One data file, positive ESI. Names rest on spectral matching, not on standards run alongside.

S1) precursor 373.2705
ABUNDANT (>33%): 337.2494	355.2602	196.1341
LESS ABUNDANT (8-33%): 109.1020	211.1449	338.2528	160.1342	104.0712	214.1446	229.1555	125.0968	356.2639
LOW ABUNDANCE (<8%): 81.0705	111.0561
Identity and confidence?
Ion C19H37N2O5+, likely [M+H]+ of C19H36N2O5; structure open. (p = 0.92). Eluted at 7.6 min.
Peak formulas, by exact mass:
- 355.2602 C19H35N2O4+ (H2O lost)
- 337.2494 C19H33N2O3+ (2 H2O lost)
- 229.1555 C11H21N2O3+ (C8H16O2 lost)
- 214.1446 C11H20NO3+ (C8H17NO2 lost)
- 211.1449 C11H19N2O2+ (C8H18O3 lost)
- 196.1341 C11H18NO2+ (C8H19NO3 lost)
- 160.1342 C8H18NO2+
- 125.0968 C8H13O+
- 111.0561 C5H7N2O+
- 109.1020 C8H13+
- 104.0712 C4H10NO2+
- 81.0705 C6H9+

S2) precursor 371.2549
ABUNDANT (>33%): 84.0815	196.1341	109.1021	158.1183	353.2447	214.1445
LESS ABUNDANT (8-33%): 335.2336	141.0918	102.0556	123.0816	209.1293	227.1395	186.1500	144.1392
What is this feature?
Composition C19H35N2O5+; not identified further. (p = 0.99). Eluted at 7.9 min.
Peak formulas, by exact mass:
- 353.2447 C19H33N2O4+ (H2O lost)
- 335.2336 C19H31N2O3+ (2 H2O lost)
- 227.1395 C11H19N2O3+ (C8H16O2 lost)
- 214.1445 C11H20NO3+ (C8H15NO2 lost)
- 209.1293 C11H17N2O2+ (C8H18O3 lost)
- 196.1341 C11H18NO2+ (C8H17NO3 lost)
- 186.1500 C10H20NO2+ (C9H15NO3 lost)
- 158.1183 C8H16NO2+
- 144.1392 C8H18NO+
- 141.0918 C8H13O2+
- 123.0816 C8H11O+
- 109.1021 C8H13+
- 102.0556 C4H8NO2+
- 84.0815 C5H10N+

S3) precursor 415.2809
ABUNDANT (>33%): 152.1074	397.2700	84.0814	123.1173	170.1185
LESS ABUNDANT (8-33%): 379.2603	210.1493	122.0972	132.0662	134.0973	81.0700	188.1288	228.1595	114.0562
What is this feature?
Ion C21H39N2O6+, likely [M+H]+ of C21H38N2O6; structure open. Class: Carboxylic acids and derivatives. (p = 0.98). Eluted at 7.9 min.
Chance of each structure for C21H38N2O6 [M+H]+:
- 18% C=C(C)CC(NC(=O)C(CO)NC(=O)CCCCCC(C)C)C(O)C1(CO)CO1 (in silico)
- 82% none of these
Peak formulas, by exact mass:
- 397.2700 C21H37N2O5+ (H2O lost)
- 379.2603 C21H35N2O4+ (2 H2O lost)
- 228.1595 C12H22NO3+ (C9H17NO3 lost)
- 210.1493 C12H20NO2+
- 188.1288 C9H18NO3+
- 170.1185 C9H16NO2+
- 152.1074 C9H14NO+
- 134.0973 C9H12N+
- 132.0662 C5H10NO3+
- 123.1173 C9H15+
- 122.0972 C8H12N+
- 114.0562 C5H8NO2+
- 84.0814 C5H10N+
- 81.0700 C6H9+

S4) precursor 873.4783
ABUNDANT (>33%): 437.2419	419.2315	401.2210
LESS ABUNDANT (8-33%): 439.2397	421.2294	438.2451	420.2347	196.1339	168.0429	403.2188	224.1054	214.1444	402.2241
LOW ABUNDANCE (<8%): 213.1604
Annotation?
Not annotated. Eluted at 7.7 min.

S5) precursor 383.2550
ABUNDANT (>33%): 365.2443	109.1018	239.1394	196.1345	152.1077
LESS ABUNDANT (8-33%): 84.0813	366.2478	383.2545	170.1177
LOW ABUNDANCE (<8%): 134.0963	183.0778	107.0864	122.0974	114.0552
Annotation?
Ion formula probably C20H35N2O5+. (p = 0.76). Eluted at 7.5 min.
Peak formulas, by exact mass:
- 383.2545 C20H35N2O5+ (precursor)
- 365.2443 C20H33N2O4+ (H2O lost)
- 239.1394 C12H19N2O3+ (C8H16O2 lost)
- 196.1345 C11H18NO2+ (C9H17NO3 lost)
- 183.0778 C8H11N2O3+
- 170.1177 C9H16NO2+
- 152.1077 C9H14NO+
- 134.0963 C9H12N+
- 122.0974 C8H12N+
- 114.0552 C5H8NO2+
- 109.1018 C8H13+
- 107.0864 C8H11+
- 84.0813 C5H10N+

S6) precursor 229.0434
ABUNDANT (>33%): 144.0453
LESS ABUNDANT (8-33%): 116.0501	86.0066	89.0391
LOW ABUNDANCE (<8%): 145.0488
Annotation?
Ion C12H9N2OS+, likely [M+H]+ of C12H8N2OS; structure open. Class: Indoles and derivatives. (p = 0.99). Eluted at 7.8 min.
Chance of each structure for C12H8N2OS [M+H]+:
- 30% Indothiazinone, O=C(c1nccs1)c1c[nH]c2ccccc12
- 6% O=C(c1cncs1)c1c[nH]c2ccccc12 (in silico)
- 64% none of these
Peak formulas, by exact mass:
- 144.0453 C9H6NO+ (C3H3NS lost)
- 116.0501 C8H6N+ (C4H3NOS lost)
- 89.0391 C7H5+ (C5H4N2OS lost)
- 86.0066 C3H4NS+ (C9H5NO lost)

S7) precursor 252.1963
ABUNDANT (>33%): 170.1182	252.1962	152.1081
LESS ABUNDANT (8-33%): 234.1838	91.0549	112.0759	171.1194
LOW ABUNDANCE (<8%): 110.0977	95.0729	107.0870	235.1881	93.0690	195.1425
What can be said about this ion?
Composition C15H26NO2+; not identified further. (p = 1.00). Eluted at 8.1 min.
Peak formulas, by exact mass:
- 252.1962 C15H26NO2+ (precursor)
- 170.1182 C9H16NO2+ (C6H10 lost)
- 152.1081 C9H14NO+ (C6H12O lost)
- 112.0759 C6H10NO+ (C9H16O lost)
- 110.0977 C7H12N+ (C8H14O2 lost)
- 107.0870 C8H11+ (C7H15NO2 lost)
- 91.0549 C7H7+ (C8H19NO2 lost)

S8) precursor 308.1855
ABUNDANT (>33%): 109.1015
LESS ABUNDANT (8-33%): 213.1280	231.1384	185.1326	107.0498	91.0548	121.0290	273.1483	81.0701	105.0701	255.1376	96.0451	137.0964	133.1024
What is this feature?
Composition C17H26NO4+; not identified further. (p = 1.00). Eluted at 7.5 min.
Peak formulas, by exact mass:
- 273.1483 C17H21O3+ (H2O + NH3 lost)
- 231.1384 C15H19O2+ (C2H7NO2 lost)
- 213.1280 C15H17O+ (C2H9NO3 lost)
- 185.1326 C14H17+ (C3H9NO4 lost)
- 137.0964 C9H13O+ (C8H13NO3 lost)
- 133.1024 C10H13+ (C7H13NO4 lost)
- 121.0290 C7H5O2+ (C10H21NO2 lost)
- 109.1015 C8H13+ (C9H13NO4 lost)
- 107.0498 C7H7O+
- 105.0701 C8H9+
- 96.0451 C5H6NO+
- 91.0548 C7H7+
- 81.0701 C6H9+

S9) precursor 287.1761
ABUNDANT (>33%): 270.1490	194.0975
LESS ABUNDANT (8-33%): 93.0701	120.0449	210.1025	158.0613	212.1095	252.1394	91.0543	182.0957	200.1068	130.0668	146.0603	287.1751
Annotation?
Ion C17H23N2O2+, likely [M+H]+ of C17H22N2O2; structure open. (p = 0.72). Eluted at 7.4 min.
Peak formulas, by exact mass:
- 287.1751 C17H23N2O2+ (precursor)
- 270.1490 C17H20NO2+ (NH3 lost)
- 252.1394 C17H18NO+ (H2O + NH3 lost)
- 200.1068 C13H14NO+ (C4H9NO lost)
- 194.0975 C14H12N+ (C3H11NO2 lost)
- 158.0613 C10H8NO+ (C7H15NO lost)
- 146.0603 C9H8NO+ (C8H15NO lost)
- 120.0449 C7H6NO+ (C10H17NO lost)
- 93.0701 C7H9+ (C10H14N2O2 lost)
- 91.0543 C7H7+ (C10H16N2O2 lost)

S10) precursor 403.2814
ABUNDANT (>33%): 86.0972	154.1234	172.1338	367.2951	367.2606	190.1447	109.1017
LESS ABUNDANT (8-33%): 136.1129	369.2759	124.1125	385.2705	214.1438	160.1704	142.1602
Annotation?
Ion C20H39N2O6+, likely [M+H]+ of C20H38N2O6; structure open. (p = 0.93). Eluted at 7.7 min.
Chance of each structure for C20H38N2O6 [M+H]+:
- 9% CC(C)CCCCC(=O)NC(CO)C(=O)NC(CC(C)C)C(O)C1(CO)CO1 (in silico)
- 8% CC(C)CCCCC(=O)NC(CO)C(=O)NC(CC(C)C)C(=O)C(CO)CO
- 83% none of these
Peak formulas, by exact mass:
- 385.2705 C20H37N2O5+ (H2O lost)
- 367.2606 C20H35N2O4+ (2 H2O lost)
- 214.1438 C11H20NO3+ (C9H19NO3 lost)
- 190.1447 C9H20NO3+
- 172.1338 C9H18NO2+
- 160.1704 C9H22NO+
- 154.1234 C9H16NO+
- 142.1602 C9H20N+
- 136.1129 C9H14N+
- 124.1125 C8H14N+
- 109.1017 C8H13+
- 86.0972 C5H12N+

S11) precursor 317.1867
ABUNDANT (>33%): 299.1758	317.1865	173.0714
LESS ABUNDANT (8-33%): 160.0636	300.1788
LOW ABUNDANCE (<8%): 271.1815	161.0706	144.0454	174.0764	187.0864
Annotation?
Ion C18H25N2O3+, likely [M+H]+ of C18H24N2O3; structure open. (p = 0.99). Eluted at 7.5 min.
Chance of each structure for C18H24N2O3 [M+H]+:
- 20% O=C(O)CCCCCCCCCc1nc2ccccc2c(=O)[nH]1 (in silico)
- 80% none of these
Peak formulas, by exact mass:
- 317.1865 C18H25N2O3+ (precursor)
- 299.1758 C18H23N2O2+ (H2O lost)
- 271.1815 C17H23N2O+ (CH2O2 lost)
- 173.0714 C10H9N2O+ (C8H16O2 lost)
- 160.0636 C9H8N2O+•
- 144.0454 C9H6NO+ (C9H19NO2 lost)

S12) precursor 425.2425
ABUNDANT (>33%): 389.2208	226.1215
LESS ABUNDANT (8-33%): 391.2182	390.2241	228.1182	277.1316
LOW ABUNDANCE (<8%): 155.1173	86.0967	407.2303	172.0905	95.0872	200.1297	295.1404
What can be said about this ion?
Not annotated. Eluted at 7.6 min.

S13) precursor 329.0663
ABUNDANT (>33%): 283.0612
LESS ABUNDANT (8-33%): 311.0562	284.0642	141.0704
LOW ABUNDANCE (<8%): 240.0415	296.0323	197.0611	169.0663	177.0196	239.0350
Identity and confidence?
Ion C17H13O7+, likely [M+H]+ of C17H12O7; structure open. (p = 0.91). Eluted at 7.6 min.
Peak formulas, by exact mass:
- 311.0562 C17H11O6+ (H2O lost)
- 283.0612 C16H11O5+ (CH2O2 lost)
- 197.0611 C13H9O2+ (C4H4O5 lost)
- 177.0196 C9H5O4+ (C8H8O3 lost)
- 169.0663 C12H9O+ (C5H4O6 lost)
- 141.0704 C11H9+ (C6H4O7 lost)

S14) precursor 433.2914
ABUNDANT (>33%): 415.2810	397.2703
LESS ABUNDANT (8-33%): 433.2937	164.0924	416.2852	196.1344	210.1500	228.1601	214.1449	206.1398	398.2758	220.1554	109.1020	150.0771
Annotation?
Composition C21H41N2O7+; not identified further. (p = 0.92). Eluted at 7.5 min.
Peak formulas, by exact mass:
- 433.2937 C21H41N2O7+ (precursor)
- 415.2810 C21H39N2O6+ (H2O lost)
- 397.2703 C21H37N2O5+ (2 H2O lost)
- 228.1601 C12H22NO3+
- 220.1554 C10H22NO4+
- 214.1449 C11H20NO3+
- 210.1500 C12H20NO2+
- 206.1398 C9H20NO4+
- 196.1344 C11H18NO2+
- 164.0924 C6H14NO4+
- 150.0771 C5H12NO4+
- 109.1020 C8H13+

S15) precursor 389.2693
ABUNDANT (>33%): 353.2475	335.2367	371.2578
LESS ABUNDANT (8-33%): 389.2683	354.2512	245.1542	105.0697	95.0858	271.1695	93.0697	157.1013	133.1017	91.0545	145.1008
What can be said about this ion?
Composition C24H37O4+; not identified further. Class: Steroids and steroid derivatives. (p = 1.00). Eluted at 7.9 min.
Peak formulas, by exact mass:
- 389.2683 C24H37O4+ (precursor)
- 371.2578 C24H35O3+ (H2O lost)
- 353.2475 C24H33O2+ (2 H2O lost)
- 335.2367 C24H31O+ (3 H2O lost)
- 271.1695 C18H23O2+ (C6H14O2 lost)
- 245.1542 C16H21O2+ (C8H16O2 lost)
- 157.1013 C12H13+
- 133.1017 C10H13+
- 105.0697 C8H9+
- 95.0858 C7H11+
- 93.0697 C7H9+
- 91.0545 C7H7+

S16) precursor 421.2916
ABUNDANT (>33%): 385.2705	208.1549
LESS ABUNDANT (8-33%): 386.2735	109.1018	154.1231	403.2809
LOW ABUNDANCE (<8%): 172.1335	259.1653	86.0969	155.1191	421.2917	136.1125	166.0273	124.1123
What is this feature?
Ion C20H41N2O7+, likely [M+H]+ of C20H40N2O7; structure open. Class: Carboxylic acids and derivatives. (p = 0.91). Eluted at 7.4 min.
Peak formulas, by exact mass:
- 421.2917 C20H41N2O7+ (precursor)
- 403.2809 C20H39N2O6+ (H2O lost)
- 385.2705 C20H37N2O5+ (2 H2O lost)
- 259.1653 C12H23N2O4+ (C8H18O3 lost)
- 208.1549 C9H22NO4+
- 172.1335 C9H18NO2+
- 155.1191 C8H15N2O+
- 154.1231 C9H16NO+
- 109.1018 C8H13+
- 86.0969 C5H12N+

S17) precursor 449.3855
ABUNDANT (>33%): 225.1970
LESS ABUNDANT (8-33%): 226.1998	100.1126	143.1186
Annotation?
Composition C26H49N4O2+; not identified further. Class: Organic carbonic acids and derivatives. (p = 1.00). Eluted at 8.0 min.
Peak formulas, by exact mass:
- 225.1970 C13H25N2O+
- 143.1186 C7H15N2O+
- 100.1126 C6H14N+

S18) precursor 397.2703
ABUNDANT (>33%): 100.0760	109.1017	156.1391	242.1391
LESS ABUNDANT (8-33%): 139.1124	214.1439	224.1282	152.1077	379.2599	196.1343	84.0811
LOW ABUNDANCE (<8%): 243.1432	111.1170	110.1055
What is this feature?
Composition C21H37N2O5+; not identified further. (p = 0.98) May be an in-source fragment of S14. Eluted at 7.4 min.
Peak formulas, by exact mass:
- 379.2599 C21H35N2O4+ (H2O lost)
- 242.1391 C12H20NO4+ (C9H17NO lost)
- 224.1282 C12H18NO3+ (C9H19NO2 lost)
- 214.1439 C11H20NO3+ (C10H17NO2 lost)
- 196.1343 C11H18NO2+
- 156.1391 C9H18NO+
- 152.1077 C9H14NO+
- 139.1124 C9H15O+
- 111.1170 C8H15+
- 109.1017 C8H13+
- 100.0760 C5H10NO+
- 84.0811 C5H10N+

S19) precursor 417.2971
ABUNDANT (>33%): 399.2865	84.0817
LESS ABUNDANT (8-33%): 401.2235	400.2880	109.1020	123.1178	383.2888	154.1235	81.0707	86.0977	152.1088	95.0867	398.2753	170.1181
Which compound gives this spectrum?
Ion formula probably C21H41N2O6+. Another ion of the same compound would help confirm this. (p = 0.79). Eluted at 7.9 min.
Peak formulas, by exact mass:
- 399.2865 C21H39N2O5+ (H2O lost)
- 170.1181 C9H16NO2+
- 154.1235 C9H16NO+
- 123.1178 C9H15+
- 109.1020 C8H13+
- 95.0867 C7H11+
- 86.0977 C5H12N+
- 84.0817 C5H10N+
- 81.0707 C6H9+

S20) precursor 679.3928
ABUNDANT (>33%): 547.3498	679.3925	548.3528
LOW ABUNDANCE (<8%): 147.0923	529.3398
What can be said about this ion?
No confident match or formula. Eluted at 7.5 min.

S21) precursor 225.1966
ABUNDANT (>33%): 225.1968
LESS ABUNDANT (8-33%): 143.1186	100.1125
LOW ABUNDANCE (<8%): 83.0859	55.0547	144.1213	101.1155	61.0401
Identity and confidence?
Composition C13H25N2O+; not identified further. Class: Organic carbonic acids and derivatives. (p = 1.00). Eluted at 8.0 min.
Peak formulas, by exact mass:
- 225.1968 C13H25N2O+ (precursor)
- 143.1186 C7H15N2O+ (C6H10 lost)
- 100.1125 C6H14N+ (C7H11NO lost)
- 83.0859 C6H11+ (C7H14N2O lost)
- 55.0547 C4H7+ (C9H18N2O lost)

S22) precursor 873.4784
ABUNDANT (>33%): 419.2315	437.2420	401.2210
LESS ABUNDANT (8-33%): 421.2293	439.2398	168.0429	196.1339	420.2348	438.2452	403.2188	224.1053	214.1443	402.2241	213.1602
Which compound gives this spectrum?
Unknown. Eluted at 7.7 min.

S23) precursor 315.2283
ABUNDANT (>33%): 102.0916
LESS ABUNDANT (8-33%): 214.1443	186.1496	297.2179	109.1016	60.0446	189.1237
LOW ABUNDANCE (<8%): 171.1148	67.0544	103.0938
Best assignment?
Ion C16H31N2O4+, likely [M+H]+ of C16H30N2O4; structure open. Class: Carboxylic acids and derivatives. (p = 0.99). Eluted at 7.7 min.
Peak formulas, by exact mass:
- 297.2179 C16H29N2O3+ (H2O lost)
- 214.1443 C11H20NO3+ (C5H11NO lost)
- 189.1237 C8H17N2O3+ (C8H14O lost)
- 186.1496 C10H20NO2+ (C6H11NO2 lost)
- 109.1016 C8H13+
- 102.0916 C5H12NO+
- 67.0544 C5H7+
- 60.0446 C2H6NO+

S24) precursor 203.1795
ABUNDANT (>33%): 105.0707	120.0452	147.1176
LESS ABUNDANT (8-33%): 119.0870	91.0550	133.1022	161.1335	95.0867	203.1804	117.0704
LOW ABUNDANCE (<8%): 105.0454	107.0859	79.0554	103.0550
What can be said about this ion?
Composition C15H23+; not identified further. (p = 1.00). Eluted at 8.1 min.
Peak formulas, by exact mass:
- 203.1804 C15H23+ (precursor)
- 161.1335 C12H17+ (C3H6 lost)
- 147.1176 C11H15+ (C4H8 lost)
- 133.1022 C10H13+ (C5H10 lost)
- 119.0870 C9H11+ (C6H12 lost)
- 117.0704 C9H9+ (C6H14 lost)
- 107.0859 C8H11+ (C7H12 lost)
- 105.0707 C8H9+ (C7H14 lost)
- 103.0550 C8H7+ (C7H16 lost)
- 95.0867 C7H11+ (C8H12 lost)
- 91.0550 C7H7+ (C8H16 lost)
- 79.0554 C6H7+ (C9H16 lost)

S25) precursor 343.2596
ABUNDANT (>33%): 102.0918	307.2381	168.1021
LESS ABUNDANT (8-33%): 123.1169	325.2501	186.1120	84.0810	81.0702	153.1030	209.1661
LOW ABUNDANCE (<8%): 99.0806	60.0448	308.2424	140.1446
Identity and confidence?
Ion C18H35N2O4+, likely [M+H]+ of C18H34N2O4; structure open. Class: Carboxylic acids and derivatives. (p = 0.96). Eluted at 7.7 min.
Peak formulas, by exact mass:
- 325.2501 C18H33N2O3+ (H2O lost)
- 307.2381 C18H31N2O2+ (2 H2O lost)
- 209.1661 C12H21N2O+ (C6H14O3 lost)
- 168.1021 C9H14NO2+ (C9H21NO2 lost)
- 153.1030 C8H13N2O+ (C10H22O3 lost)
- 140.1446 C9H18N+
- 123.1169 C9H15+
- 102.0918 C5H12NO+
- 99.0806 C6H11O+
- 84.0810 C5H10N+
- 81.0702 C6H9+
- 60.0448 C2H6NO+

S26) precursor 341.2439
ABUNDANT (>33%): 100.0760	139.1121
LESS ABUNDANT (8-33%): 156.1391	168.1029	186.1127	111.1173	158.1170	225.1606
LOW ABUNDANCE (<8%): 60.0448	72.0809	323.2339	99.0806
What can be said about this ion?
Composition C18H33N2O4+; not identified further. (p = 1.00). Eluted at 7.9 min.
Peak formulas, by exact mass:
- 323.2339 C18H31N2O3+ (H2O lost)
- 225.1606 C12H21N2O2+ (C6H12O2 lost)
- 186.1127 C9H16NO3+ (C9H17NO lost)
- 168.1029 C9H14NO2+ (C9H19NO2 lost)
- 156.1391 C9H18NO+ (C9H15NO3 lost)
- 139.1121 C9H15O+
- 111.1173 C8H15+
- 100.0760 C5H10NO+
- 72.0809 C4H10N+
- 60.0448 C2H6NO+

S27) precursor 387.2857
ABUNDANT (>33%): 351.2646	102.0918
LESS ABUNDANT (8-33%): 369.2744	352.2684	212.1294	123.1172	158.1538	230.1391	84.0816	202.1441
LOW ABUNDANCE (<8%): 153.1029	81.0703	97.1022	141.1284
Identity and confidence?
Ion C20H39N2O5+, likely [M+H]+ of C20H38N2O5; structure open. Class: Carboxylic acids and derivatives. (p = 0.98). Eluted at 7.7 min.
Peak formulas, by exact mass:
- 369.2744 C20H37N2O4+ (H2O lost)
- 351.2646 C20H35N2O3+ (2 H2O lost)
- 230.1391 C11H20NO4+ (C9H19NO lost)
- 212.1294 C11H18NO3+ (C9H21NO2 lost)
- 202.1441 C10H20NO3+ (C10H19NO2 lost)
- 158.1538 C9H20NO+
- 153.1029 C8H13N2O+
- 141.1284 C9H17O+
- 123.1172 C9H15+
- 102.0918 C5H12NO+
- 97.1022 C7H13+
- 84.0816 C5H10N+
- 81.0703 C6H9+

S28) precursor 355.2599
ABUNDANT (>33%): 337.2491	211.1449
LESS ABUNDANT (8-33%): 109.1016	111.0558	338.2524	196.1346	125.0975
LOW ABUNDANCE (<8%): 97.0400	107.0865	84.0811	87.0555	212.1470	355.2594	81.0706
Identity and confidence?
Composition C19H35N2O4+; not identified further. (p = 0.99). Eluted at 7.6 min.
Peak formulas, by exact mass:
- 355.2594 C19H35N2O4+ (precursor)
- 337.2491 C19H33N2O3+ (H2O lost)
- 211.1449 C11H19N2O2+ (C8H16O2 lost)
- 196.1346 C11H18NO2+ (C8H17NO2 lost)
- 125.0975 C8H13O+
- 111.0558 C5H7N2O+
- 109.1016 C8H13+
- 107.0865 C8H11+
- 97.0400 C4H5N2O+
- 87.0555 C3H7N2O+
- 84.0811 C5H10N+

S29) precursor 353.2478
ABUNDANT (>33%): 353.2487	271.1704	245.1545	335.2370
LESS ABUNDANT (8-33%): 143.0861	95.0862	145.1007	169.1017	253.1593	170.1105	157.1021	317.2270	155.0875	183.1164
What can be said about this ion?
Composition C24H33O2+; not identified further. Class: Steroids and steroid derivatives. May be an in-source fragment. (p = 1.00). Eluted at 7.9 min.
Peak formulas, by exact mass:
- 353.2487 C24H33O2+ (precursor)
- 335.2370 C24H31O+ (H2O lost)
- 317.2270 C24H29+ (2 H2O lost)
- 271.1704 C18H23O2+ (C6H10 lost)
- 253.1593 C18H21O+ (C6H12O lost)
- 245.1545 C16H21O2+ (C8H12 lost)
- 170.1105 C13H14+•
- 169.1017 C13H13+ (C11H20O2 lost)
- 157.1021 C12H13+ (C12H20O2 lost)
- 143.0861 C11H11+
- 95.0862 C7H11+

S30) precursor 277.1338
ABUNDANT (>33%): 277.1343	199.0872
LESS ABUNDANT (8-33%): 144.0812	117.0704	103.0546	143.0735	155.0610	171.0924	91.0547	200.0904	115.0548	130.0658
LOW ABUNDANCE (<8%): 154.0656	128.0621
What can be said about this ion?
Composition C18H17N2O+; not identified further. Class: Diazines. (p = 1.00). Eluted at 8.1 min.
Peak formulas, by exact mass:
- 277.1343 C18H17N2O+ (precursor)
- 199.0872 C12H11N2O+ (C6H6 lost)
- 171.0924 C11H11N2+ (C7H6O lost)
- 155.0610 C10H7N2+ (C8H10O lost)
- 154.0656 C11H8N+ (C7H9NO lost)
- 144.0812 C10H10N+ (C8H7NO lost)
- 143.0735 C10H9N+•
- 130.0658 C9H8N+ (C9H9NO lost)
- 117.0704 C9H9+ (C9H8N2O lost)
- 115.0548 C9H7+ (C9H10N2O lost)
- 103.0546 C8H7+ (C10H10N2O lost)
- 91.0547 C7H7+ (C11H10N2O lost)

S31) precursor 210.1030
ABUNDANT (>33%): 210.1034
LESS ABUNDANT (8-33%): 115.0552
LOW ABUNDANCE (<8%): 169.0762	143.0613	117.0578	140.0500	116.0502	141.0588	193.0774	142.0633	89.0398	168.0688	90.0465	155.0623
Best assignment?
Ion C13H12N3+, likely [M+H]+ of C13H11N3; structure open. (p = 0.97). Eluted at 7.6 min.
Peak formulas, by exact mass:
- 210.1034 C13H12N3+ (precursor)
- 193.0774 C13H9N2+ (NH3 lost)
- 169.0762 C11H9N2+ (C2H3N lost)
- 143.0613 C9H7N2+ (C4H5N lost)
- 141.0588 C10H7N+•
- 140.0500 C10H6N+ (C3H6N2 lost)
- 116.0502 C8H6N+ (C5H6N2 lost)
- 115.0552 C9H7+ (C4H5N3 lost)
- 89.0398 C7H5+ (C6H7N3 lost)

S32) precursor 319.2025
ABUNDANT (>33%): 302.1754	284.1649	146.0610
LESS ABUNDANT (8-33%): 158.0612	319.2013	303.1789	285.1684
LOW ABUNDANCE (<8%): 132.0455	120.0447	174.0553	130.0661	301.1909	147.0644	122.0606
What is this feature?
Ion C18H27N2O3+, likely [M+H]+ of C18H26N2O3; structure open. (p = 0.82). Eluted at 7.9 min.
Chance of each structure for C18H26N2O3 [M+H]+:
- 10% NC(=O)c1ccccc1N=CCCCCCCCCCC(=O)O (in silico)
- 90% none of these
Peak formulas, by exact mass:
- 319.2013 C18H27N2O3+ (precursor)
- 302.1754 C18H24NO3+ (NH3 lost)
- 301.1909 C18H25N2O2+ (H2O lost)
- 284.1649 C18H22NO2+ (H2O + NH3 lost)
- 174.0553 C10H8NO2+ (C8H19NO lost)
- 158.0612 C10H8NO+ (C8H19NO2 lost)
- 146.0610 C9H8NO+ (C9H19NO2 lost)
- 132.0455 C8H6NO+ (C10H21NO2 lost)
- 130.0661 C9H8N+ (C9H19NO3 lost)
- 122.0606 C7H8NO+ (C11H19NO2 lost)
- 120.0447 C7H6NO+ (C11H21NO2 lost)

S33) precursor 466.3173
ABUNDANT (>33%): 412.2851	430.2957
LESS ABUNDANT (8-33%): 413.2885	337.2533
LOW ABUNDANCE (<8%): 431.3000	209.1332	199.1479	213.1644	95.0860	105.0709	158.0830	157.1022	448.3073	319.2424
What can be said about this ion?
Neutral formula C26H43NO6 ([M+H]+); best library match glycocholic acid, SMILES CC(CCC(O)=NCC(=O)O)C1CCC2C3C(O)CC4CC(O)CCC4(C)C3CC(O)C12C. (Lipids and lipid-like molecules / Steroids and steroid derivatives). Eluted at 7.8 min.
Peak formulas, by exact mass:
- 448.3073 C26H42NO5+ (H2O lost)
- 430.2957 C26H40NO4+ (2 H2O lost)
- 412.2851 C26H38NO3+ (3 H2O lost)
- 337.2533 C24H33O+ (C2H11NO5 lost)
- 319.2424 C24H31+ (C2H13NO6 lost)
- 213.1644 C16H21+
- 209.1332 C16H17+
- 199.1479 C15H19+
- 157.1022 C12H13+
- 105.0709 C8H9+
- 95.0860 C7H11+

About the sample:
Organism or sample type: Streptomyces sp. BRA-346
MS platform: ESI-qQTOF Impact II
Dose: 100 ug/ml
Medium: A1 medium
Treatment: ampicillin
Title: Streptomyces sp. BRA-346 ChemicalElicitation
